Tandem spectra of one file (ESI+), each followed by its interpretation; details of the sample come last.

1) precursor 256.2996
Major (> 50 %) | 256.300 [C17H38N+ precursor]
Minor (≤ 15 %) | 81.070 95.086 144.175 [C9H22N+] 145.178 186.222 [C12H28N+ loss of C5H10]
-> Composition C17H38N+; not identified further. Likely class: Organonitrogen compounds. (p = 1.00). tR 4.9 min.

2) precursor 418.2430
Major (> 50 %) | 161.132 [C12H17+] 391.146
Moderate (15–50 %) | 81.070 [C6H9+] 93.070 [C7H9+] 105.070 [C8H9+] 119.086 [C9H11+] 121.101 [C9H13+] 133.101 162.136 179.143 [C12H19O+] 221.153 [C14H21O2+] 373.135 409.156
Minor (≤ 15 %) | 79.055 [C6H7+] 91.055 [C7H7+] 95.086 [C7H11+] 106.073 107.086 [C8H11+] 109.101 [C8H13+] 120.089 123.081 123.117 135.117 [C10H15+] 159.117 [C12H15+] 163.148 [C12H19+] 175.148 [C13H19+] 180.146 185.132 [C14H17+] 203.143 [C14H19O+] 222.157 239.164 [C14H23O3+] 281.175 [C16H25O4+] 341.196 [C18H29O6+ loss of C2H7NO2] 355.127 392.149 414.162
-> Likely formula C20H32O8 ([M+NH4]+, ion C20H36NO8+). (p = 0.93). tR 4.9 min.

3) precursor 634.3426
Major (> 50 %) | 199.148 [C15H19+] 257.190 [C18H25O+]
Moderate (15–50 %) | 89.060 [C4H9O2+] 95.050 [C6H7O+] 95.086 [C7H11+] 119.086 [C9H11+] 129.070 [C10H9+] 131.085 [C10H11+] 133.086 143.085 [C11H11+] 145.101 [C11H13+] 157.101 [C12H13+] 159.117 [C12H15+] 173.132 [C13H17+] 183.117 [C14H15+] 239.179 [C18H23+] 259.169 [C17H23O2+] 317.211 [C20H29O3+]
Minor (≤ 15 %) | 79.055 [C6H7+] 81.070 [C6H9+] 87.045 [C4H7O2+] 91.055 [C7H7+] 93.070 [C7H9+] 105.070 [C8H9+] 107.086 [C8H11+] 117.070 [C9H9+] 121.101 [C9H13+] 133.101 147.117 [C11H15+] 171.117 [C13H15+] 177.112 197.132 [C15H17+] 200.151 258.193 377.232 [C22H33O5+] 437.253 [C24H37O7+]
-> Likely formula C30H48O13 ([M+NH4]+, ion C30H52NO13+). (p = 0.97). tR 5.0 min.

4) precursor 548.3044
Major (> 50 %) | 89.060 [C4H9O2+] 213.164 [C16H21+] 231.174 [C16H23O+] 291.195 [C18H27O3+] 351.216 [C20H31O5+]
Moderate (15–50 %) | 81.070 [C6H9+] 83.050 [C5H7O+] 91.055 [C7H7+] 93.070 [C7H9+] 95.050 [C6H7O+] 95.086 [C7H11+] 105.070 [C8H9+] 107.086 [C8H11+] 119.086 [C9H11+] 121.101 [C9H13+] 131.086 [C10H11+] 133.086 133.101 143.085 [C11H11+] 145.101 [C11H13+] 147.117 [C11H15+] 157.101 [C12H13+] 161.132 [C12H17+] 171.117 [C13H15+] 173.132 [C13H17+] 189.164 [C14H21+] 232.177 352.220 411.237 [C22H35O7+]
Minor (≤ 15 %) | 87.045 [C4H7O2+] 117.070 [C9H9+] 149.096 [C10H13O+] 159.117 [C12H15+] 187.148 [C14H19+] 249.185 [C16H25O2+] 292.198
-> Likely formula C26H42O11 ([M+NH4]+, ion C26H46NO11+). (p = 0.95). tR 5.0 min.

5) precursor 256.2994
Major (> 50 %) | 256.299 [C17H38N+ precursor]
Minor (≤ 15 %) | 81.070 95.086 109.101 123.117 137.132 144.175 [C9H22N+] 145.178 186.222 [C12H28N+ loss of C5H10]
-> Composition C17H38N+; not identified further. (p = 1.00). tR 5.0 min.

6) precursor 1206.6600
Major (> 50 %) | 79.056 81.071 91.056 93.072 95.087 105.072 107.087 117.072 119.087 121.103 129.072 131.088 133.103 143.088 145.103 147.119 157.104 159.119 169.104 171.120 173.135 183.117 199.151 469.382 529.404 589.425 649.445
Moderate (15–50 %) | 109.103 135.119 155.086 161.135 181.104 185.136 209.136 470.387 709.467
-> No confident match or formula. tR 5.6 min.

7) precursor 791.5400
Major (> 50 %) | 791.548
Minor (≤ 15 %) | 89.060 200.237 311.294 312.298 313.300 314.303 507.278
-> Unknown. tR 6.0 min.

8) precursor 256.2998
Major (> 50 %) | 256.299 [C17H38N+ precursor]
Minor (≤ 15 %) | 89.061 144.175 [C9H22N+] 145.180
-> Composition C17H38N+; not identified further. (p = 0.99). tR 6.6 min.

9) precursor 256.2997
Major (> 50 %) | 256.300 [C17H38N+ precursor]
Minor (≤ 15 %) | 144.175 [C9H22N+] 145.179 186.224
-> Composition C17H38N+; not identified further. Likely class: Organonitrogen compounds. (p = 1.00). tR 6.8 min.

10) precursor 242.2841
Major (> 50 %) | 242.284 [C16H36N+ precursor]
Minor (≤ 15 %) | 102.129 105.035 114.130 114.958 116.974 128.144 [C8H18N+] 132.968 158.192 161.082 178.960 186.221 [C12H28N+ loss of C4H8] 187.228 198.221 [C13H28N+ loss of C3H8] 200.237 [C13H30N+ loss of C3H6] 202.111 210.887 226.180 228.895 233.900 238.882
-> Composition C16H36N+; not identified further. (p = 1.00). tR 6.8 min.

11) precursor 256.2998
Major (> 50 %) | 256.300 [C17H38N+ precursor]
Minor (≤ 15 %) | 144.175 [C9H22N+] 145.178 186.222 [C12H28N+ loss of C5H10]
-> Composition C17H38N+; not identified further. Likely class: Organonitrogen compounds. (p = 1.00). tR 6.9 min.

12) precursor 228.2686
Major (> 50 %) | 228.268 [C15H34N+ precursor]
Moderate (15–50 %) | 116.144 [C7H18N+]
Minor (≤ 15 %) | 116.952 117.147 117.960 118.967 119.975 134.962 142.991 145.954 147.066 148.087 163.965 165.962 211.126
-> Composition C15H34N+; not identified further. Likely class: Organonitrogen compounds. (p = 1.00). tR 6.9 min.

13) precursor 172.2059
Major (> 50 %) | 172.206 [C11H26N+ precursor]
Moderate (15–50 %) | 128.143 [C8H18N+ loss of C3H8]
Minor (≤ 15 %) | 83.086 [C6H11+ loss of C5H15N] 88.113 [C5H14N+ loss of C6H12] 89.071 92.038 116.144 [C7H18N+ loss of C4H8] 126.130 130.061 130.159 [C8H20N+ loss of C3H6] 131.066 131.163 132.057 133.064
-> Likely formula C11H25N ([M+H]+, ion C11H26N+). (p = 0.92). tR 6.9 min.

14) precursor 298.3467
Major (> 50 %) | 298.346 [C20H44N+ precursor]
Moderate (15–50 %) | 186.222 [C12H28N+]
Minor (≤ 15 %) | 87.045 89.060 102.128 [C6H16N+] 133.088 187.228 214.255
-> Composition C20H44N+; not identified further. (p = 0.97). tR 6.9 min.

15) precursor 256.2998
Major (> 50 %) | 256.300 [C17H38N+ precursor]
Minor (≤ 15 %) | 144.175 [C9H22N+] 145.178 186.222 [C12H28N+ loss of C5H10]
-> Composition C17H38N+; not identified further. (p = 1.00). tR 7.0 min.

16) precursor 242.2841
Major (> 50 %) | 242.284 [C16H36N+ precursor]
Minor (≤ 15 %) | 102.128 [C6H16N+] 107.968 128.143 [C8H18N+] 158.190 [C10H24N+ loss of C6H12] 186.222 [C12H28N+ loss of C4H8] 187.228 198.221 [C13H28N+ loss of C3H8] 200.237 [C13H30N+ loss of C3H6] 201.241 233.903
-> Composition C16H36N+; not identified further. (p = 0.99). tR 7.0 min.

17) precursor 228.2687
Major (> 50 %) | 228.268 [C15H34N+ precursor]
Moderate (15–50 %) | 116.144 [C7H18N+]
Minor (≤ 15 %) | 116.952 117.147 117.960 118.967 119.976 144.174 163.965 165.963 211.126
-> Composition C15H34N+; not identified further. Likely class: Organonitrogen compounds. (p = 1.00). tR 7.0 min.

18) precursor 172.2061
Major (> 50 %) | 172.206 [C11H26N+ precursor]
Moderate (15–50 %) | 128.144 [C8H18N+ loss of C3H8]
Minor (≤ 15 %) | 83.086 [C6H11+ loss of C5H15N] 88.113 [C5H14N+ loss of C6H12] 89.072 92.038 116.144 [C7H18N+ loss of C4H8] 130.061 130.159 [C8H20N+ loss of C3H6] 131.066 131.163 132.056 133.064
-> Likely formula C11H25N ([M+H]+, ion C11H26N+). (p = 0.92). tR 7.0 min.

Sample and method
Organism: Homo sapiens
Acquired on: Q Exactive
Preparation in this study: Dry skin swabs extracted and analysed by LC-MS on a Q Exactive; injection and extraction blanks included.
Study design: Skin swabs from the left hip of two human corpses were collected at multiple time points during a forensic decomposition study. The design follows days since placement and the transition before and after body rupture.
Sample metadata: material: skin swab, left hip (dry swab); time: 0 days since placement; clinical group: pre rupture
Project: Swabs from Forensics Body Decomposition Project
